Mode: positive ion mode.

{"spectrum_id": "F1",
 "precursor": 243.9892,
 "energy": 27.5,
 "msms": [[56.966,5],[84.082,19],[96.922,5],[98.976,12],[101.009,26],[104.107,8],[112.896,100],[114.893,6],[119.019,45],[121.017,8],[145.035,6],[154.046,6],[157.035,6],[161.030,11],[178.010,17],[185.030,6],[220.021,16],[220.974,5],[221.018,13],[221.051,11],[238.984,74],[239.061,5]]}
Not annotated.

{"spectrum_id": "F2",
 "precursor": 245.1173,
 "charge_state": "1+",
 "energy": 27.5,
 "msms": [[55.019,1,"C3H3O+"],[69.034,1,"C4H5O+"],[91.055,1,"C7H7+"],[105.070,3,"C8H9+"],[121.065,1,"C8H9O+"],[151.076,1,"C9H11O2+ (loss of C6H6O)"],[161.060,3,"C10H9O2+ (loss of C5H8O)"],[169.065,1,"C12H9O+ (loss of C3H8O2)"],[174.068,1],[175.075,1,"C11H11O2+ (loss of C4H6O)"],[176.084,1],[187.076,5,"C12H11O2+ (loss of C3H6O)"],[188.083,1],[197.060,2,"C13H9O2+ (loss of C2H8O)"],[201.091,2,"C13H13O2+ (loss of C2H4O)"],[202.099,3,"C13H14O2+•"],[212.083,2,"C14H12O2+•"],[213.091,2,"C14H13O2+ (loss of CH4O)"],[215.070,3,"C13H11O3+ (loss of C2H6)"],[229.087,2,"C14H13O3+ (loss of CH4)"],[230.094,12,"C14H14O3+•"],[245.117,100,"C15H17O3+ (precursor)"]]}
The ion is C15H17O3+.

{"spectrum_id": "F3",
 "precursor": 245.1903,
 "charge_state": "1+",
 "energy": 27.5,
 "msms": [[67.055,15,"C5H7+"],[81.071,31,"C6H9+"],[91.055,17,"C7H7+"],[93.071,29,"C7H9+"],[95.086,31,"C7H11+"],[105.070,35,"C8H9+"],[107.086,28,"C8H11+"],[109.102,18,"C8H13+"],[119.086,27,"C9H11+"],[121.102,15,"C9H13+"],[131.086,16,"C10H11+"],[133.101,18,"C10H13+"],[143.086,19,"C11H11+"],[145.101,38,"C11H13+"],[147.117,27,"C11H15+ (loss of C6H10O)"],[157.102,17,"C12H13+ (loss of C5H12O)"],[159.117,19,"C12H15+ (loss of C5H10O)"],[171.117,29,"C13H15+ (loss of C4H10O)"],[185.133,23,"C14H17+ (loss of C3H8O)"],[201.164,32,"C15H21+ (loss of C2H4O)"],[227.180,61,"C17H23+ (loss of H2O)"],[245.190,100,"C17H25O+ (precursor)"]]}
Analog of 2-Androstenone (CC12CCC3C(CCC4CC=CCC43C)C1CCC2=O); mass difference -28.0313, -C2H4. 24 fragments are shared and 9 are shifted. That gives C17H24O ([M+H]+). The formula is firmer than the structure.

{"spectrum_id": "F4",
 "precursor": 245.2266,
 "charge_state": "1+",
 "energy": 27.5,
 "msms": [[67.055,12,"C5H7+"],[69.071,18,"C5H9+"],[81.071,26,"C6H9+"],[83.086,10,"C6H11+"],[93.070,16,"C7H9+"],[95.086,31,"C7H11+"],[105.070,19,"C8H9+"],[107.086,27,"C8H11+"],[109.102,21,"C8H13+"],[119.086,24,"C9H11+"],[121.102,21,"C9H13+"],[123.117,15,"C9H15+"],[133.101,19,"C10H13+"],[135.117,16,"C10H15+"],[147.117,17,"C11H15+ (loss of C7H14)"],[149.133,19,"C11H17+ (loss of C7H12)"],[161.133,15,"C12H17+ (loss of C6H12)"],[163.148,21,"C12H19+ (loss of C6H10)"],[175.148,25,"C13H19+ (loss of C5H10)"],[189.164,25,"C14H21+ (loss of C4H8)"],[203.180,12,"C15H23+ (loss of C3H6)"],[245.227,100,"C18H29+ (precursor)"]]}
The ion is C18H29+.

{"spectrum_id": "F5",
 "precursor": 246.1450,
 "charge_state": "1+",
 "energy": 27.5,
 "msms": [[56.966,14],[69.071,39,"C5H9+"],[70.030,13,"C3H4NO+"],[70.066,25,"C4H8N+"],[72.082,19,"C4H10N+"],[84.081,57,"C5H10N+"],[85.040,13,"C3H5N2O+"],[86.097,100,"C5H12N+"],[87.056,56,"C3H7N2O+"],[98.024,16,"C4H4NO2+"],[110.024,49,"C5H4NO2+"],[113.108,33,"C6H13N2+"],[129.102,12,"C6H13N2O+"],[132.102,15,"C6H14NO2+"],[141.102,65,"C7H13N2O+"],[143.118,30,"C7H15N2O+"],[166.086,58,"C9H12NO2+ (loss of CH8N2O2)"],[183.113,11,"C9H15N2O2+ (loss of CH5NO2)"],[187.108,46,"C8H15N2O3+ (loss of C2H5NO)"],[200.140,19,"C9H18N3O2+ (loss of CH2O2)"],[212.092,67],[229.118,28]]}
Likely formula C10H19N3O4 ([M+H]+, ion C10H20N3O4+). Likely class: Carboxylic acids and derivatives.
Chance of each structure for C10H19N3O4 [M+H]+: Asparaginyl-Isoleucine, CCC(C)C(NC(=O)C(N)CC(N)=O)C(=O)O: 0.18; Asn-Leu, CC(C)CC(NC(=O)C(N)CC(N)=O)C(=O)O: 0.04; something else: 0.78

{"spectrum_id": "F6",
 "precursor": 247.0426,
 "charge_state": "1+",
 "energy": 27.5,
 "msms": [[103.007,1],[104.107,3],[110.096,1],[121.017,1],[145.017,1],[167.031,1,"C6H8NaO4+ (loss of CH4O4)"],[169.011,1],[187.026,1],[229.032,31,"C7H10NaO7+ (loss of H2O)"],[247.043,100,"C7H12NaO8+ (precursor)"]]}
Likely formula C7H12O8 ([M+Na]+, ion C7H12NaO8+).
Chance of each structure for C7H12O8 [M+Na]+: 2,3,4,5-tetrahydroxy-6-methoxy-6-oxohexanoic acid, COC(=O)C(O)C(O)C(O)C(O)C(=O)O (in silico): 0.06; 3,4,5,6-tetrahydroxy-3-methoxyoxane-2-carboxylic acid, COC1(O)C(C(=O)O)OC(O)C(O)C1O: 0.05; something else: 0.89

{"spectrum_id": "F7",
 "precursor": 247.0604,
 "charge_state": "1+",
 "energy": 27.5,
 "msms": [[69.034,6,"C4H5O+"],[81.034,11,"C5H5O+"],[85.029,13,"C4H5O2+"],[91.055,5,"C7H7+"],[93.070,5],[97.029,10,"C5H5O2+"],[105.070,4],[109.029,10,"C6H5O2+"],[115.055,21,"C9H7+"],[117.070,5,"C9H9+"],[127.039,15,"C6H7O3+"],[144.057,7],[145.028,5,"C9H5O2+"],[149.060,15,"C9H9O2+ (loss of C4H2O3)"],[160.052,35,"C10H8O2+•"],[162.031,10],[175.075,45,"C11H11O2+ (loss of C2O3)"],[177.055,18,"C10H9O3+ (loss of C3H2O2)"],[190.026,23,"C10H6O4+•"],[201.052,13],[205.050,100,"C11H9O4+ (loss of C2H2O)"],[247.059,12,"C13H11O5+ (precursor)"]]}
The ion is C13H11O5+.

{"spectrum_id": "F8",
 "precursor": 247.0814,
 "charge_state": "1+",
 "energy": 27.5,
 "msms": [[53.040,14,"C4H5+"],[61.029,4,"C2H5O2+"],[69.034,32,"C4H5O+"],[71.050,8,"C4H7O+"],[81.034,100,"C5H5O+"],[85.029,58,"C4H5O2+"],[91.055,4],[97.029,30,"C5H5O2+"],[99.045,23,"C5H7O2+"],[103.039,10,"C4H7O3+"],[109.029,62,"C6H5O2+"],[127.039,94,"C6H7O3+"],[129.070,5],[131.086,4],[144.057,4],[145.102,4],[169.050,8,"C8H9O4+ (loss of C2H6O3)"],[187.060,14,"C8H11O5+ (loss of C2H4O2)"],[187.076,6],[203.071,4],[217.085,4],[229.070,7,"C10H13O6+ (loss of H2O)"]]}
The ion is C10H15O7+.
Chance of each structure: CC(=O)OC1C2COC(O2)C(OC(C)=O)C1O as [M+H]+: 0.09; cellulose acetate, CC(=O)OCC1OC(O)C(OC(C)=O)C(O)C1O as [M+H-H2O]+: 0.05; CC(=O)OC1C2OCC(O2)C(O)C1OC(C)=O as [M+H]+: 0.04; CC(=O)OCC1OC(O)(COC(C)=O)C(O)C1O as [M+H-H2O]+: 0.04; something else: 0.78

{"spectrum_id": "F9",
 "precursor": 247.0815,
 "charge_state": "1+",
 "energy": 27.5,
 "msms": [[53.039,6,"C4H5+"],[69.034,39,"C4H5O+"],[71.050,4,"C4H7O+"],[77.108,2],[81.034,33,"C5H5O+"],[85.029,38,"C4H5O2+"],[97.029,14,"C5H5O2+"],[99.045,13,"C5H7O2+"],[103.039,10,"C4H7O3+"],[109.029,41,"C6H5O2+"],[127.039,100,"C6H7O3+"],[145.050,5,"C6H9O4+"],[169.050,9,"C8H9O4+ (loss of C2H6O3)"],[187.060,7,"C8H11O5+ (loss of C2H4O2)"]]}
The ion is C10H15O7+.
Chance of each structure: CC(=O)OC1C2COC(O2)C(OC(C)=O)C1O as [M+H]+: 0.09; cellulose acetate, CC(=O)OCC1OC(O)C(OC(C)=O)C(O)C1O as [M+H-H2O]+: 0.05; CC(=O)OC1C2OCC(O2)C(O)C1OC(C)=O as [M+H]+: 0.04; CC(=O)OCC1OC(O)(COC(C)=O)C(O)C1O as [M+H-H2O]+: 0.04; something else: 0.78

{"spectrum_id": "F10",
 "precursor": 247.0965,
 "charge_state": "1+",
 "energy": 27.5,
 "msms": [[85.029,2],[91.055,10,"C7H7+"],[119.049,5,"C8H7O+"],[127.039,3],[147.044,19,"C9H7O2+"],[159.044,3],[163.039,3],[175.039,100,"C10H7O3+ (loss of C4H8O)"],[187.039,5,"C11H7O3+ (loss of C3H8O)"],[201.055,3],[229.086,15,"C14H13O3+ (loss of H2O)"],[247.097,13,"C14H15O4+ (precursor)"]]}
Likely formula C14H14O4 ([M+H]+, ion C14H15O4+). Likely class: Coumarins and derivatives.
Chance of each structure for C14H14O4 [M+H]+: CC1(C)Oc2ccc3ccc(=O)oc3c2CC1O: 0.28; columbianetin, CC(C)(O)C1Cc2c(ccc3ccc(=O)oc23)O1: 0.14; CC1(CO)CCc2c(ccc3ccc(=O)oc23)O1: 0.11; CC(CO)C1Cc2c(ccc3ccc(=O)oc23)O1 (in silico): 0.08; CC1(C)OC1Cc1c(O)ccc2ccc(=O)oc12: 0.03; something else: 0.36

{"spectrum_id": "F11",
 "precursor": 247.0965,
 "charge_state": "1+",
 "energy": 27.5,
 "msms": [[91.055,9,"C7H7+"],[119.049,5,"C8H7O+"],[127.039,3],[131.049,2],[147.044,20,"C9H7O2+"],[159.044,3],[163.039,3],[175.039,100,"C10H7O3+ (loss of C4H8O)"],[187.039,4,"C11H7O3+ (loss of C3H8O)"],[201.055,3],[229.086,16,"C14H13O3+ (loss of H2O)"],[247.097,12,"C14H15O4+ (precursor)"]]}
Likely formula C14H14O4 ([M+H]+, ion C14H15O4+). Likely class: Coumarins and derivatives.
Chance of each structure for C14H14O4 [M+H]+: CC1(C)Oc2ccc3ccc(=O)oc3c2CC1O: 0.28; columbianetin, CC(C)(O)C1Cc2c(ccc3ccc(=O)oc23)O1: 0.14; CC1(CO)CCc2c(ccc3ccc(=O)oc23)O1: 0.11; CC(CO)C1Cc2c(ccc3ccc(=O)oc23)O1 (in silico): 0.08; CC1(C)OC1Cc1c(O)ccc2ccc(=O)oc12: 0.03; something else: 0.36

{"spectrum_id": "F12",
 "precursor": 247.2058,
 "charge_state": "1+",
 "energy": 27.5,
 "msms": [[67.055,32,"C5H7+"],[69.071,13,"C5H9+"],[79.055,46,"C6H7+"],[81.071,47,"C6H9+"],[91.055,28,"C7H7+"],[93.070,70,"C7H9+"],[95.086,42,"C7H11+"],[105.070,27,"C8H9+"],[107.086,47,"C8H11+"],[109.102,16,"C8H13+"],[119.086,23,"C9H11+"],[121.102,35,"C9H13+"],[131.086,15,"C10H11+"],[133.101,19,"C10H13+"],[135.117,38,"C10H15+"],[145.101,18,"C11H13+"],[147.117,23,"C11H15+"],[149.133,30,"C11H17+ (loss of C6H10O)"],[159.117,18,"C12H15+ (loss of C5H12O)"],[173.133,15,"C13H17+ (loss of C4H10O)"],[229.195,37,"C17H25+ (loss of H2O)"],[247.206,100,"C17H27O+ (precursor)"]]}
The ion is C17H27O+.

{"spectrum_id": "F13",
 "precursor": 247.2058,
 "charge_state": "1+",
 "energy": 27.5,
 "msms": [[67.055,5,"C5H7+"],[81.071,6,"C6H9+"],[93.070,8,"C7H9+"],[95.086,8,"C7H11+"],[105.070,13,"C8H9+"],[107.086,8,"C8H11+"],[109.102,7,"C8H13+"],[119.086,10,"C9H11+"],[121.101,11,"C9H13+"],[131.086,12,"C10H11+"],[133.101,9,"C10H13+"],[135.117,6,"C10H15+"],[145.101,9,"C11H13+"],[159.117,31,"C12H15+ (loss of C5H12O)"],[161.133,11,"C12H17+ (loss of C5H10O)"],[173.133,23,"C13H17+ (loss of C4H10O)"],[175.148,19,"C13H19+ (loss of C4H8O)"],[186.140,10,"C14H18+•"],[187.148,6,"C14H19+ (loss of C3H8O)"],[199.148,6,"C15H19+ (loss of C2H8O)"],[229.195,100,"C17H25+ (loss of H2O)"],[247.206,18,"C17H27O+ (precursor)"]]}
The ion is C17H27O+.
Chance of each structure for C17H26O [M+H]+: CC(=O)CC1(C)C2CC3(CC=C2C)C(C)CCC13: 0.13; CCC=CCC=CCC=CCC=CCCC(C)=O (in silico): 0.03; something else: 0.84

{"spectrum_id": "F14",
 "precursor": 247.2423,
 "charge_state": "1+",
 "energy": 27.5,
 "msms": [[55.055,14,"C4H7+"],[57.071,5,"C4H9+"],[67.055,57,"C5H7+"],[69.071,16,"C5H9+"],[79.055,69,"C6H7+"],[81.071,51,"C6H9+"],[83.086,11,"C6H11+"],[91.055,10,"C7H7+"],[93.071,77,"C7H9+"],[95.086,46,"C7H11+"],[98.985,13],[107.086,51,"C8H11+"],[109.102,20,"C8H13+"],[121.102,100,"C9H13+"],[123.117,6,"C9H15+"],[135.117,62,"C10H15+"],[149.133,22,"C11H17+ (loss of C7H14)"],[163.148,10,"C12H19+ (loss of C6H12)"],[165.164,5,"C12H21+ (loss of C6H10)"],[177.164,5,"C13H21+ (loss of C5H10)"],[191.179,5,"C14H23+ (loss of C4H8)"],[247.242,97,"C18H31+ (precursor)"]]}
The ion is C18H31+.

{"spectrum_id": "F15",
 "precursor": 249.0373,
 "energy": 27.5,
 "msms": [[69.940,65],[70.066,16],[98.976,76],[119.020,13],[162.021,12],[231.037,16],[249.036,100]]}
No confident match or formula.

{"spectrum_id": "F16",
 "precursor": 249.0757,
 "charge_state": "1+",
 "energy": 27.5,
 "msms": [[70.066,2],[81.071,3],[91.055,12,"C7H7+"],[95.086,3],[105.070,2],[115.055,20,"C9H7+"],[117.070,4],[129.070,2],[133.065,5,"C9H9O+"],[143.049,59,"C10H7O+"],[145.066,2],[161.060,29,"C10H9O2+ (loss of C3H4O3)"],[171.044,100,"C11H7O2+ (loss of C2H6O3)"]]}
Likely formula C13H12O5 ([M+H]+, ion C13H13O5+).

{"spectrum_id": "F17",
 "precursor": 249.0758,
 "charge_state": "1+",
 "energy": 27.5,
 "msms": [[81.070,3],[91.055,8,"C7H7+"],[105.070,2],[115.055,21,"C9H7+"],[117.070,5,"C9H9+"],[133.065,4,"C9H9O+"],[143.049,61,"C10H7O+"],[145.065,2],[161.060,31,"C10H9O2+ (loss of C3H4O3)"],[171.044,100,"C11H7O2+ (loss of C2H6O3)"]]}
Likely formula C13H12O5 ([M+H]+, ion C13H13O5+).

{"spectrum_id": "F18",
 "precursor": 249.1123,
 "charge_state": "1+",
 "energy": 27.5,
 "msms": [[91.055,10,"C7H7+"],[115.055,7,"C9H7+"],[128.062,11,"C10H8+•"],[129.070,25,"C10H9+"],[131.086,20,"C10H11+"],[141.070,11,"C11H9+"],[142.078,5,"C11H10+•"],[143.086,4,"C11H11+"],[144.057,11,"C10H8O+•"],[145.065,7,"C10H9O+"],[157.065,11,"C11H9O+ (loss of C3H8O3)"],[159.081,32,"C11H11O+ (loss of C3H6O3)"],[161.060,5,"C10H9O2+ (loss of C4H8O2)"],[161.096,7,"C11H13O+ (loss of C3H4O3)"],[170.073,9,"C12H10O+•"],[171.081,6,"C12H11O+ (loss of C2H6O3)"],[187.076,21,"C12H11O2+ (loss of C2H6O2)"],[189.091,9,"C12H13O2+ (loss of C2H4O2)"],[203.070,7,"C12H11O3+ (loss of C2H6O)"],[204.078,15,"C12H12O3+•"],[231.101,7,"C14H15O3+ (loss of H2O)"],[249.112,100,"C14H17O4+ (precursor)"]]}
The ion is C14H17O4+.

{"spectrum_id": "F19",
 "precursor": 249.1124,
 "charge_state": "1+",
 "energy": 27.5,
 "msms": [[91.055,10,"C7H7+"],[105.070,4,"C8H9+"],[115.055,6,"C9H7+"],[128.062,10,"C10H8+•"],[129.070,21,"C10H9+"],[131.086,19,"C10H11+"],[141.070,11,"C11H9+"],[142.077,4,"C11H10+•"],[144.057,11,"C10H8O+•"],[145.065,7,"C10H9O+"],[146.073,4,"C10H10O+•"],[157.065,11,"C11H9O+ (loss of C3H8O3)"],[159.081,27,"C11H11O+ (loss of C3H6O3)"],[161.096,7,"C11H13O+ (loss of C3H4O3)"],[170.073,7,"C12H10O+•"],[171.081,7,"C12H11O+ (loss of C2H6O3)"],[187.075,18,"C12H11O2+ (loss of C2H6O2)"],[189.091,10,"C12H13O2+ (loss of C2H4O2)"],[203.070,7,"C12H11O3+ (loss of C2H6O)"],[204.078,11,"C12H12O3+•"],[231.102,7,"C14H15O3+ (loss of H2O)"],[249.112,100,"C14H17O4+ (precursor)"]]}
The ion is C14H17O4+.

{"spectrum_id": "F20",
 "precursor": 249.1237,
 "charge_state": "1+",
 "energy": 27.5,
 "msms": [[69.034,6],[72.045,16,"C3H6NO+"],[84.081,5],[85.029,5],[86.097,4],[91.055,5],[115.055,8],[117.070,4],[118.050,19,"C4H8NO3+"],[118.066,35,"C8H8N+"],[120.081,9],[132.081,82,"C9H10N+"],[143.049,9],[144.081,19,"C10H10N+"],[146.060,80,"C9H8NO+"],[161.060,7],[170.060,6,"C11H8NO+ (loss of C2H9NO2)"],[171.044,6],[175.076,9],[188.071,100,"C11H10NO2+ (loss of C2H7NO)"],[203.070,14],[249.125,17,"C13H17N2O3+ (precursor)"]]}
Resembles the [M+H]+ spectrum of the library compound (CCCNC(Cc1c[nH]c2ccccc12)C(=O)O, m/z 247.1441); the precursor differs by +O -CH2. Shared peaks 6, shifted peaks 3. Likely C13H16N2O3, observed as [M+H]+. The link is tentative. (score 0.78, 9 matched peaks).

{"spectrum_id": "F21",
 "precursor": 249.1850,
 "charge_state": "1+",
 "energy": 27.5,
 "msms": [[55.055,13,"C4H7+"],[67.055,25,"C5H7+"],[69.071,15,"C5H9+"],[79.055,17,"C6H7+"],[81.071,62,"C6H9+"],[93.070,17,"C7H9+"],[95.086,27,"C7H11+"],[105.070,15,"C8H9+"],[107.086,14,"C8H11+"],[109.065,17,"C7H9O+"],[109.102,14,"C8H13+"],[111.044,19,"C6H7O2+"],[119.086,18,"C9H11+"],[121.102,14,"C9H13+"],[133.101,15,"C10H13+"],[137.060,100,"C8H9O2+"],[147.117,19,"C11H15+"],[161.096,17,"C11H13O+ (loss of C5H12O)"],[175.112,15,"C12H15O+ (loss of C4H10O)"],[203.180,20,"C15H23+ (loss of CH2O2)"],[231.174,20,"C16H23O+ (loss of H2O)"],[249.186,18,"C16H25O2+ (precursor)"]]}
The ion is C16H25O2+.

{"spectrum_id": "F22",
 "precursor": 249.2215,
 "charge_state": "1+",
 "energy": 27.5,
 "msms": [[55.055,18],[57.071,20],[67.055,53,"C5H7+"],[69.071,19,"C5H9+"],[79.055,24,"C6H7+"],[81.071,100,"C6H9+"],[91.055,21,"C7H7+"],[93.071,27,"C7H9+"],[95.086,95,"C7H11+"],[105.070,30,"C8H9+"],[107.086,21,"C8H11+"],[109.102,44,"C8H13+"],[119.086,23,"C9H11+"],[121.102,22,"C9H13+"],[123.117,18,"C9H15+"],[133.101,26,"C10H13+"],[135.117,18,"C10H15+"],[137.133,15,"C10H17+"],[147.117,26,"C11H15+"],[151.148,19,"C11H19+ (loss of C6H10O)"],[231.211,60,"C17H27+ (loss of H2O)"],[249.222,94,"C17H29O+ (precursor)"]]}
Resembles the [M+H-H2O]+ spectrum of FA 18:2 (m/z 263.2369); the precursor differs by -CH2. 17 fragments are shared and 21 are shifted. That gives C17H29O+.

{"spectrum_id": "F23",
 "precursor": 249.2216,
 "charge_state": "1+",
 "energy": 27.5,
 "msms": [[55.055,22,"C4H7+"],[57.071,25,"C4H9+"],[67.055,50,"C5H7+"],[69.071,17,"C5H9+"],[79.055,24,"C6H7+"],[81.071,100,"C6H9+"],[91.055,20,"C7H7+"],[93.071,29,"C7H9+"],[95.086,89,"C7H11+"],[105.070,28,"C8H9+"],[107.086,23,"C8H11+"],[109.102,36,"C8H13+"],[119.086,19,"C9H11+"],[121.102,14,"C9H13+"],[123.117,16,"C9H15+"],[133.101,20,"C10H13+"],[135.117,18,"C10H15+"],[147.117,21,"C11H15+"],[151.148,14,"C11H19+ (loss of C6H10O)"],[161.133,15,"C12H17+ (loss of C5H12O)"],[231.211,46,"C17H27+ (loss of H2O)"],[249.222,86,"C17H29O+ (precursor)"]]}
The ion is C17H29O+.

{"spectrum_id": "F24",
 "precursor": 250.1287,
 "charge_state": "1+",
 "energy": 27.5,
 "msms": [[69.034,4],[70.066,4,"C4H8N+"],[72.081,2],[85.029,18,"C4H5O2+"],[88.076,100,"C4H10NO+"],[97.029,4],[98.985,22],[107.050,3],[127.039,3],[136.062,2]]}
Likely formula C10H19NO6 ([M+H]+, ion C10H20NO6+).
Chance of each structure for C10H19NO6 [M+H]+: 2-(hydroxymethyl)-6-morpholin-4-yloxane-3,4,5-triol, OCC1OC(N2CCOCC2)C(O)C(O)C1O: 0.09; N-[3,4,5-trihydroxy-6-(hydroxymethyl)oxan-2-yl]butanamide, CCCC(=O)NC1OC(CO)C(O)C(O)C1O: 0.03; something else: 0.88

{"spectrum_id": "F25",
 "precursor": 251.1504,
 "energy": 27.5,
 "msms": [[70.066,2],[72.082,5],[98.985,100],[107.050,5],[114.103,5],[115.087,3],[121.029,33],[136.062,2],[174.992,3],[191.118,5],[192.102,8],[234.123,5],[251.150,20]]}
Unknown.

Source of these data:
Study organism: Arundina graminifolia
Acquired on: Q Exactive
Study: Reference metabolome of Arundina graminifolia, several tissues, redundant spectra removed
